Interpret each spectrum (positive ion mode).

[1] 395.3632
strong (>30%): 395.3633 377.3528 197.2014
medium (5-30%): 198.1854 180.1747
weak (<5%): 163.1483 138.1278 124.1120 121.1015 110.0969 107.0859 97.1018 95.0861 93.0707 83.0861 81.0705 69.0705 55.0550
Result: Ion formula probably C24H47N2O2+. Confidence 0.78. Elutes at 5.4 min.
Fragment ions: m/z 395.3633 precursor | m/z 377.3528 C24H45N2O+ | m/z 198.1854 C12H24NO+ | m/z 197.2014 C12H25N2+ | m/z 180.1747 C12H22N+ | m/z 83.0861 C6H11+

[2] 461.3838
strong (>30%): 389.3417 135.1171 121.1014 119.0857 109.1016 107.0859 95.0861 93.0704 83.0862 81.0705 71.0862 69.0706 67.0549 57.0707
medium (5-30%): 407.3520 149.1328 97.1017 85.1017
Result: C26H53O6+; most likely C26H52O6 as [M+H]+. No structure assigned. Confidence 0.95. Elutes at 5.5 min.
Fragment ions: m/z 407.3520 C26H47O3+ | m/z 389.3417 C26H45O2+ | m/z 149.1328 C11H17+ | m/z 135.1171 C10H15+ | m/z 121.1014 C9H13+ | m/z 119.0857 C9H11+ | m/z 109.1016 C8H13+ | m/z 107.0859 C8H11+ | m/z 97.1017 C7H13+ | m/z 95.0861 C7H11+ | m/z 93.0704 C7H9+ | m/z 85.1017 C6H13+ | m/z 83.0862 C6H11+ | m/z 81.0705 C6H9+ | m/z 71.0862 C5H11+ | m/z 69.0706 C5H9+ | m/z 67.0549 C5H7+ | m/z 57.0707 C4H9+
Chance of each structure for C26H52O6 [M+H]+: CCCCCCCCCC(O)C(O)CCC(O)C(O)CCCCCCCCCCC(=O)O (in silico), p=9% | 2,16,17,21-tetrahydroxyhexacosanoic acid, CCCCCC(O)CCCC(O)C(O)CCCCCCCCCCCCCC(O)C(=O)O, p=5% | other, p=86%

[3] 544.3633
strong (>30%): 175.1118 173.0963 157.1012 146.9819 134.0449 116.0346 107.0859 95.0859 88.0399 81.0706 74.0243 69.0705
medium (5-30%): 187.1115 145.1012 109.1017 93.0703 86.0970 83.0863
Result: C32H50NO6+; most likely C32H49NO6 as [M+H]+. No structure assigned. Likely class: Steroids and steroid derivatives. Confidence 0.94. Elutes at 5.6 min.
Fragment ions: m/z 187.1115 C13H15O+ | m/z 175.1118 C12H15O+ | m/z 173.0963 C12H13O+ | m/z 157.1012 C12H13+ | m/z 145.1012 C11H13+ | m/z 134.0449 C4H8NO4+ | m/z 116.0346 C4H6NO3+ | m/z 109.1017 C8H13+ | m/z 107.0859 C8H11+ | m/z 95.0859 C7H11+ | m/z 93.0703 C7H9+ | m/z 88.0399 C3H6NO2+ | m/z 86.0970 C5H12N+ | m/z 83.0863 C6H11+ | m/z 81.0706 C6H9+ | m/z 74.0243 C2H4NO2+ | m/z 69.0705 C5H9+

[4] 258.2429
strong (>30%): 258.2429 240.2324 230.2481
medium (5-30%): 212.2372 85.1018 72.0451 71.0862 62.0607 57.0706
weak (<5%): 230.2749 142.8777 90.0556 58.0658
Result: C15H32NO2+; most likely C15H31NO2 as [M+H]+. No structure assigned. Likely class: Carboxylic acids and derivatives. Confidence 0.93. Elutes at 5.6 min.
Fragment ions: m/z 258.2429 precursor | m/z 240.2324 C15H30NO+ | m/z 230.2481 C14H32NO+ | m/z 212.2372 C14H30N+ | m/z 85.1018 C6H13+ | m/z 72.0451 C3H6NO+ | m/z 71.0862 C5H11+ | m/z 62.0607 C2H8NO+ | m/z 58.0658 C3H8N+ | m/z 57.0706 C4H9+
Chance of each structure for C15H31NO2 [M+H]+: CCCCCCCCCCCCN(C=O)CCO (in silico), p=20% | other, p=80%

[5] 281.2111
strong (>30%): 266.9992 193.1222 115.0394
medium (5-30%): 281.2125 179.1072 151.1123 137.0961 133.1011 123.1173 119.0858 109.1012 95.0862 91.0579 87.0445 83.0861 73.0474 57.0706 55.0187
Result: Composition C17H29O3+; not identified further. Confidence 0.98. Elutes at 5.7 min.
Fragment ions: m/z 281.2125 precursor | m/z 193.1222 C12H17O2+ | m/z 179.1072 C11H15O2+ | m/z 151.1123 C10H15O+ | m/z 137.0961 C9H13O+ | m/z 133.1011 C10H13+ | m/z 123.1173 C9H15+ | m/z 119.0858 C9H11+ | m/z 115.0394 C5H7O3+ | m/z 109.1012 C8H13+ | m/z 95.0862 C7H11+ | m/z 87.0445 C4H7O2+ | m/z 83.0861 C6H11+ | m/z 57.0706 C4H9+ | m/z 55.0187 C3H3O+

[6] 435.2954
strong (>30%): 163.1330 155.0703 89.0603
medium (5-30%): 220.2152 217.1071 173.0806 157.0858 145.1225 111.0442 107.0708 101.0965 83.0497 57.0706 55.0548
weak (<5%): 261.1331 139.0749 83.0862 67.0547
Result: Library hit: Bis[2-(2-butoxyethoxy)ethyl] hexandioate; C22H42O8; [M+H]+; CCCCOCCOCCOC(=O)CCCCC(=O)OCCOCCOCCCC. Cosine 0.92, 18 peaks. Elutes at 5.7 min.
Fragment ions: m/z 261.1331 C12H21O6+ | m/z 217.1071 C10H17O5+ | m/z 173.0806 C8H13O4+ | m/z 163.1330 C8H19O3+ (piece *OCCOCCOCCCC) | m/z 157.0858 C8H13O3+ | m/z 155.0703 C8H11O3+ | m/z 145.1225 C8H17O2+ (piece *CCOCCOCCCC) | m/z 139.0749 C8H11O2+ | m/z 111.0442 C6H7O2+ | m/z 107.0708 C4H11O3+ | m/z 101.0965 C6H13O+ (piece *CCOCCCC) | m/z 89.0603 C4H9O2+ | m/z 83.0862 C6H11+ | m/z 83.0497 C5H7O+ | m/z 67.0547 C5H7+ | m/z 57.0706 C4H9+ (piece *CCCC) | m/z 55.0548 C4H7+

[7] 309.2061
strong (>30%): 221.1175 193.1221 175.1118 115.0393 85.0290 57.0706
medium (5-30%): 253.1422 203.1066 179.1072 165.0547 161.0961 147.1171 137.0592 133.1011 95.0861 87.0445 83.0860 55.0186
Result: C18H29O4+; most likely C18H28O4 as [M+H]+. No structure assigned. Confidence 0.82. Elutes at 5.7 min.
Fragment ions: m/z 221.1175 C13H17O3+ | m/z 193.1221 C12H17O2+ | m/z 179.1072 C11H15O2+ | m/z 175.1118 C12H15O+ | m/z 165.0547 C9H9O3+ | m/z 161.0961 C11H13O+ | m/z 147.1171 C11H15+ | m/z 137.0592 C8H9O2+ | m/z 133.1011 C10H13+ | m/z 115.0393 C5H7O3+ | m/z 95.0861 C7H11+ | m/z 87.0445 C4H7O2+ | m/z 85.0290 C4H5O2+ | m/z 83.0860 C6H11+ | m/z 57.0706 C4H9+ | m/z 55.0186 C3H3O+

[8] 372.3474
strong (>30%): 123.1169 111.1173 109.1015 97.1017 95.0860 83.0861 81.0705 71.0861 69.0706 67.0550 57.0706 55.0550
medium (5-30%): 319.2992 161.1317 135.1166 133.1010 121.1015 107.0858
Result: Composition C22H46NO3+; not identified further. Confidence 0.99. Elutes at 5.7 min.
Fragment ions: m/z 135.1166 C10H15+ | m/z 133.1010 C10H13+ | m/z 123.1169 C9H15+ | m/z 121.1015 C9H13+ | m/z 111.1173 C8H15+ | m/z 109.1015 C8H13+ | m/z 107.0858 C8H11+ | m/z 97.1017 C7H13+ | m/z 95.0860 C7H11+ | m/z 83.0861 C6H11+ | m/z 81.0705 C6H9+ | m/z 71.0861 C5H11+ | m/z 69.0706 C5H9+ | m/z 67.0550 C5H7+ | m/z 57.0706 C4H9+ | m/z 55.0550 C4H7+

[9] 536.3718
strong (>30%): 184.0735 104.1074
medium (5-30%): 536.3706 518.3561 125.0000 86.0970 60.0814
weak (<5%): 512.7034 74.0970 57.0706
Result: LPC 19:1, C27H54NO7P, [M+H]+; lysophosphatidylcholine by its class-specific fragments. Elutes at 5.7 min.
Fragment ions: m/z 536.3706 precursor | m/z 184.0735 C5H15NO4P+ | m/z 125.0000 C2H6O4P+ | m/z 104.1074 C5H14NO+ | m/z 86.0970 C5H12N+ | m/z 60.0814 C3H10N+

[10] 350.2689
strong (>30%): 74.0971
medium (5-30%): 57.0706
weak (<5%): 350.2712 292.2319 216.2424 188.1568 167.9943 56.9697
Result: Composition C21H36NO3+; not identified further. Confidence 0.93. Elutes at 5.7 min.
Fragment ions: m/z 350.2712 precursor | m/z 74.0971 C4H12N+ | m/z 57.0706 C4H9+

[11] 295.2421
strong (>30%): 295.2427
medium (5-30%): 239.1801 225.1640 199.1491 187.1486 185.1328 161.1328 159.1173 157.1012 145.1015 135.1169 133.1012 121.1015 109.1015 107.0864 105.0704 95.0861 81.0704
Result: Composition C22H31+; not identified further. Confidence 0.92. Elutes at 5.8 min.
Fragment ions: m/z 295.2427 precursor | m/z 239.1801 C18H23+ | m/z 225.1640 C17H21+ | m/z 199.1491 C15H19+ | m/z 187.1486 C14H19+ | m/z 185.1328 C14H17+ | m/z 161.1328 C12H17+ | m/z 159.1173 C12H15+ | m/z 157.1012 C12H13+ | m/z 145.1015 C11H13+ | m/z 135.1169 C10H15+ | m/z 133.1012 C10H13+ | m/z 121.1015 C9H13+ | m/z 109.1015 C8H13+ | m/z 107.0864 C8H11+ | m/z 105.0704 C8H9+ | m/z 95.0861 C7H11+ | m/z 81.0704 C6H9+

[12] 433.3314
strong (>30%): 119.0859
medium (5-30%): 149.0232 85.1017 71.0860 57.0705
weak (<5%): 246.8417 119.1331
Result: Composition C27H45O4+; not identified further. Confidence 0.99. Elutes at 5.8 min.
Fragment ions: m/z 149.0232 C8H5O3+ | m/z 119.0859 C9H11+ | m/z 85.1017 C6H13+ | m/z 71.0860 C5H11+ | m/z 57.0705 C4H9+

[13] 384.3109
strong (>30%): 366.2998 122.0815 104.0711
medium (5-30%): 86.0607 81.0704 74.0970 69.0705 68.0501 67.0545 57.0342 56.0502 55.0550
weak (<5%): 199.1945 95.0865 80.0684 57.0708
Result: Composition C22H42NO4+; not identified further. Confidence 1.00. Elutes at 5.8 min.
Fragment ions: m/z 122.0815 C4H12NO3+ | m/z 104.0711 C4H10NO2+ | m/z 86.0607 C4H8NO+ | m/z 81.0704 C6H9+ | m/z 74.0970 C4H12N+ | m/z 69.0705 C5H9+ | m/z 68.0501 C4H6N+ | m/z 67.0545 C5H7+ | m/z 57.0708 C4H9+ | m/z 57.0342 C3H5O+ | m/z 56.0502 C3H6N+ | m/z 55.0550 C4H7+

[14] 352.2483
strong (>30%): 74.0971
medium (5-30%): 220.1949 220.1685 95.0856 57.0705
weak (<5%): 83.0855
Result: Composition C20H34NO4+; not identified further. Confidence 1.00. Elutes at 5.9 min.
Fragment ions: m/z 95.0856 C7H11+ | m/z 83.0855 C6H11+ | m/z 74.0971 C4H12N+ | m/z 57.0705 C4H9+

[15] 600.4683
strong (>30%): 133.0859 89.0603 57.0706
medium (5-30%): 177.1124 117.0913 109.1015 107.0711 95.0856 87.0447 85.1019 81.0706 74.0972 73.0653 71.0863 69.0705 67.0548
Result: Composition C30H66NO10+; not identified further. Likely class: Organooxygen compounds. Confidence 1.00. Elutes at 5.9 min.
Fragment ions: m/z 177.1124 C8H17O4+ | m/z 133.0859 C6H13O3+ | m/z 117.0913 C6H13O2+ | m/z 109.1015 C8H13+ | m/z 107.0711 C4H11O3+ | m/z 95.0856 C7H11+ | m/z 89.0603 C4H9O2+ | m/z 87.0447 C4H7O2+ | m/z 85.1019 C6H13+ | m/z 81.0706 C6H9+ | m/z 73.0653 C4H9O+ | m/z 71.0863 C5H11+ | m/z 69.0705 C5H9+ | m/z 67.0548 C5H7+ | m/z 57.0706 C4H9+

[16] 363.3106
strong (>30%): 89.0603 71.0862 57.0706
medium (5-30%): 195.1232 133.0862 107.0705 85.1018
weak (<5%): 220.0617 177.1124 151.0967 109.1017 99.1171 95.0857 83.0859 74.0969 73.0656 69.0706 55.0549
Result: 3,6,9,12-Tetraoxatetracosan-1-ol, C20H42O5, [M+H]+, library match (level 2). SMILES CCCCCCCCCCCCOCCOCCOCCOCCO Branching and double-bond position are not determined by this spectrum. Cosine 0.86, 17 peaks. Elutes at 6.0 min.
Fragment ions: m/z 195.1232 C8H19O5+ | m/z 151.0967 C6H15O4+ | m/z 107.0705 C4H11O3+ | m/z 99.1171 C7H15+ | m/z 85.1018 C6H13+ | m/z 83.0859 C6H11+ | m/z 73.0656 C4H9O+ | m/z 71.0862 C5H11+ | m/z 69.0706 C5H9+ | m/z 57.0706 C4H9+ | m/z 55.0549 C4H7+

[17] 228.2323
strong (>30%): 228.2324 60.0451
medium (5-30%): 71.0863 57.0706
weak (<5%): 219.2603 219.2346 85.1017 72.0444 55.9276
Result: C14H30NO+; most likely C14H29NO as [M+H]+. No structure assigned. Confidence 0.91. Elutes at 6.0 min.
Fragment ions: m/z 228.2324 precursor | m/z 85.1017 C6H13+ | m/z 71.0863 C5H11+ | m/z 60.0451 C2H6NO+ | m/z 57.0706 C4H9+
Chance of each structure for C14H29NO [M+H]+: N-dodecylacetamide, CCCCCCCCCCCCNC(C)=O, p=48% | other, p=52%

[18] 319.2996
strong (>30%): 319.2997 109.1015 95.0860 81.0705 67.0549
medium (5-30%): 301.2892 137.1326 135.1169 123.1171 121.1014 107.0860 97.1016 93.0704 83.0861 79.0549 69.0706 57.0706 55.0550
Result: Composition C22H39O+; not identified further. Likely class: Fatty Acyls. Confidence 1.00. Elutes at 6.0 min.
Fragment ions: m/z 319.2997 precursor | m/z 301.2892 C22H37+ | m/z 137.1326 C10H17+ | m/z 135.1169 C10H15+ | m/z 123.1171 C9H15+ | m/z 121.1014 C9H13+ | m/z 109.1015 C8H13+ | m/z 107.0860 C8H11+ | m/z 97.1016 C7H13+ | m/z 95.0860 C7H11+ | m/z 93.0704 C7H9+ | m/z 83.0861 C6H11+ | m/z 81.0705 C6H9+ | m/z 79.0549 C6H7+ | m/z 69.0706 C5H9+ | m/z 67.0549 C5H7+ | m/z 57.0706 C4H9+ | m/z 55.0550 C4H7+

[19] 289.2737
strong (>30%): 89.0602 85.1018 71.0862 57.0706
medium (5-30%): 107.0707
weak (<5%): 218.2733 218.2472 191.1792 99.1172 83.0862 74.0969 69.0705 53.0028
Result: C17H37O3+; most likely C17H36O3 as [M+H]+. No structure assigned. Likely class: Organooxygen compounds. Confidence 0.99. Elutes at 6.0 min.
Fragment ions: m/z 107.0707 C4H11O3+ | m/z 85.1018 C6H13+ | m/z 71.0862 C5H11+ | m/z 57.0706 C4H9+
Chance of each structure for C17H36O3 [M+H]+: 2-(2-tridecoxyethoxy)ethanol, CCCCCCCCCCCCCOCCOCCO, p=27% | other, p=73%

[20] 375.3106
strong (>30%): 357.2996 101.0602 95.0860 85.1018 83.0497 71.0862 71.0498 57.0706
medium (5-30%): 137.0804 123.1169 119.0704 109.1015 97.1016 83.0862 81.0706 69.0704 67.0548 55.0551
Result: C21H43O5+; most likely C21H42O5 as [M+H]+. No structure assigned. Likely class: Fatty Acyls. Confidence 0.94. Elutes at 6.1 min.
Fragment ions: m/z 137.0804 C5H13O4+ | m/z 123.1169 C9H15+ | m/z 119.0704 C5H11O3+ | m/z 109.1015 C8H13+ | m/z 101.0602 C5H9O2+ | m/z 97.1016 C7H13+ | m/z 95.0860 C7H11+ | m/z 85.1018 C6H13+ | m/z 83.0862 C6H11+ | m/z 83.0497 C5H7O+ | m/z 81.0706 C6H9+ | m/z 71.0862 C5H11+ | m/z 71.0498 C4H7O+ | m/z 69.0704 C5H9+ | m/z 67.0548 C5H7+ | m/z 57.0706 C4H9+ | m/z 55.0551 C4H7+
Chance of each structure for C21H42O5 [M+H]+: [3-hydroxy-2,2-bis(hydroxymethyl)propyl] hexadecanoate, CCCCCCCCCCCCCCCC(=O)OCC(CO)(CO)CO, p=35% | other, p=65%

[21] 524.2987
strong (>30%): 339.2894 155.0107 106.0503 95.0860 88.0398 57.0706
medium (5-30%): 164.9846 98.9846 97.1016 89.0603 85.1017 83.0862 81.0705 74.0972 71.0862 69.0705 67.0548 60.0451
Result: Lipid LPS 18:1 (C24H46NO9P, [M+H]+); chains and positions are not fixed. Confidence 0.91. Elutes at 6.1 min.
Fragment ions: m/z 339.2894 C21H39O3+ | m/z 155.0107 C3H8O5P+ | m/z 106.0503 C3H8NO3+ | m/z 98.9846 H4O4P+ | m/z 97.1016 C7H13+ | m/z 95.0860 C7H11+ | m/z 89.0603 C4H9O2+ | m/z 88.0398 C3H6NO2+ | m/z 85.1017 C6H13+ | m/z 83.0862 C6H11+ | m/z 81.0705 C6H9+ | m/z 74.0972 C4H12N+ | m/z 71.0862 C5H11+ | m/z 69.0705 C5H9+ | m/z 67.0548 C5H7+ | m/z 60.0451 C2H6NO+ | m/z 57.0706 C4H9+

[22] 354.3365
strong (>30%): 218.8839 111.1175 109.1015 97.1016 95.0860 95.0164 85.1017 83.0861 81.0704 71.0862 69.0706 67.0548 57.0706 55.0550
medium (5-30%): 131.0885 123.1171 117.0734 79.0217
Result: Composition C22H44NO2+; not identified further. Confidence 1.00. Elutes at 6.2 min.
Fragment ions: m/z 123.1171 C9H15+ | m/z 111.1175 C8H15+ | m/z 109.1015 C8H13+ | m/z 97.1016 C7H13+ | m/z 95.0860 C7H11+ | m/z 85.1017 C6H13+ | m/z 83.0861 C6H11+ | m/z 81.0704 C6H9+ | m/z 71.0862 C5H11+ | m/z 69.0706 C5H9+ | m/z 67.0548 C5H7+ | m/z 57.0706 C4H9+ | m/z 55.0550 C4H7+

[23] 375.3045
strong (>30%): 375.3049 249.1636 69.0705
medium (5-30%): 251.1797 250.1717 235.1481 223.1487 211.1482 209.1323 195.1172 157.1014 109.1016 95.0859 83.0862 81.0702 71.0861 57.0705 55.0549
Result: Composition C28H39+; not identified further. Confidence 1.00. Elutes at 6.2 min.
Fragment ions: m/z 375.3049 precursor | m/z 251.1797 C19H23+ | m/z 250.1717 C19H22+• | m/z 249.1636 C19H21+ | m/z 235.1481 C18H19+ | m/z 223.1487 C17H19+ | m/z 211.1482 C16H19+ | m/z 209.1323 C16H17+ | m/z 195.1172 C15H15+ | m/z 157.1014 C12H13+ | m/z 109.1016 C8H13+ | m/z 95.0859 C7H11+ | m/z 83.0862 C6H11+ | m/z 81.0702 C6H9+ | m/z 71.0861 C5H11+ | m/z 69.0705 C5H9+ | m/z 57.0705 C4H9+ | m/z 55.0549 C4H7+

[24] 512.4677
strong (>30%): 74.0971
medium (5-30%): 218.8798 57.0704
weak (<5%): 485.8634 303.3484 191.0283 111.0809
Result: Composition C31H62NO4+; not identified further. Confidence 0.93. Elutes at 6.2 min.
Fragment ions: m/z 74.0971 C4H12N+ | m/z 57.0704 C4H9+

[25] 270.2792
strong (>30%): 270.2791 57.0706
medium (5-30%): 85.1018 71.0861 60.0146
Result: Composition C17H36NO+; not identified further. Confidence 1.00. Elutes at 6.3 min.
Fragment ions: m/z 270.2791 precursor | m/z 85.1018 C6H13+ | m/z 71.0861 C5H11+ | m/z 57.0706 C4H9+

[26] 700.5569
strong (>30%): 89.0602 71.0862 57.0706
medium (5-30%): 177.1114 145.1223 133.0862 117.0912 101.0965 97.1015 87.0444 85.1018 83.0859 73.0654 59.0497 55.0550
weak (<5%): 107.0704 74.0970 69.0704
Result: C36H78NO11+; most likely C36H74O11 as [M+NH4]+. No structure assigned. Confidence 0.97. Elutes at 6.3 min.
Fragment ions: m/z 145.1223 C8H17O2+ | m/z 133.0862 C6H13O3+ | m/z 117.0912 C6H13O2+ | m/z 101.0965 C6H13O+ | m/z 97.1015 C7H13+ | m/z 89.0602 C4H9O2+ | m/z 87.0444 C4H7O2+ | m/z 85.1018 C6H13+ | m/z 83.0859 C6H11+ | m/z 73.0654 C4H9O+ | m/z 71.0862 C5H11+ | m/z 69.0704 C5H9+ | m/z 59.0497 C3H7O+ | m/z 57.0706 C4H9+ | m/z 55.0550 C4H7+
Chance of each structure for C36H74O11 [M+NH4]+: CCCCCCCCCCCCCCCCOCCOCCOCCOCCOCCOCCOCCOCCOCCOCCO, p=51% | other, p=49%

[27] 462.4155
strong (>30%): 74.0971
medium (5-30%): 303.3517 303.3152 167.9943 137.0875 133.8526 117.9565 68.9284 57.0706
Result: Composition C26H56NO5+; not identified further. Another ion of the same compound would help confirm this. Confidence 0.90. Elutes at 6.3 min.
Fragment ions: m/z 74.0971 C4H12N+ | m/z 57.0706 C4H9+

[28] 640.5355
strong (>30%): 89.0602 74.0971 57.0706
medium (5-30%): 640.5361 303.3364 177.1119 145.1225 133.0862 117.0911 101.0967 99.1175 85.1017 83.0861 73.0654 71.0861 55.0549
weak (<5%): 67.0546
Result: Composition C34H74NO9+; not identified further. Likely class: Organooxygen compounds. Confidence 0.98. Elutes at 6.3 min.
Fragment ions: m/z 640.5361 precursor | m/z 145.1225 C8H17O2+ | m/z 117.0911 C6H13O2+ | m/z 101.0967 C6H13O+ | m/z 99.1175 C7H15+ | m/z 85.1017 C6H13+ | m/z 83.0861 C6H11+ | m/z 73.0654 C4H9O+ | m/z 71.0861 C5H11+ | m/z 67.0546 C5H7+ | m/z 57.0706 C4H9+ | m/z 55.0549 C4H7+

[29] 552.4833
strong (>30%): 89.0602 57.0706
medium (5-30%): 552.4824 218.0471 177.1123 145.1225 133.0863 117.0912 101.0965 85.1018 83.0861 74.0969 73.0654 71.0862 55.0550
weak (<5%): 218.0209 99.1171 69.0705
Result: C30H66NO7+; most likely C30H62O7 as [M+NH4]+. No structure assigned. Confidence 0.99. Elutes at 6.4 min.
Fragment ions: m/z 552.4824 precursor | m/z 145.1225 C8H17O2+ | m/z 117.0912 C6H13O2+ | m/z 101.0965 C6H13O+ | m/z 99.1171 C7H15+ | m/z 85.1018 C6H13+ | m/z 83.0861 C6H11+ | m/z 73.0654 C4H9O+ | m/z 71.0862 C5H11+ | m/z 57.0706 C4H9+ | m/z 55.0550 C4H7+
Chance of each structure for C30H62O7 [M+NH4]+: CCCCCCCCCCCCCCCCCCOCCOCCOCCOCCOCCOCCO, p=15% | CCCCCCCCCCCCCCOCCOCCOCCOCCOCCOCCOCCCC (in silico), p=15% | other, p=70%

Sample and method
The study covers: Botrytis cinerea, Bacillus subtilis
MS platform: Q Exactive HF
Preparation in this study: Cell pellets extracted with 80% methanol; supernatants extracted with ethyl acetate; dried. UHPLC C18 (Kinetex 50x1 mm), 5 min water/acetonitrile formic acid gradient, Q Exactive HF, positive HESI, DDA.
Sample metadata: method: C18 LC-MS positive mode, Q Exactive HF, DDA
Dataset: Botrytis-Bacillus - Interaction
Accession: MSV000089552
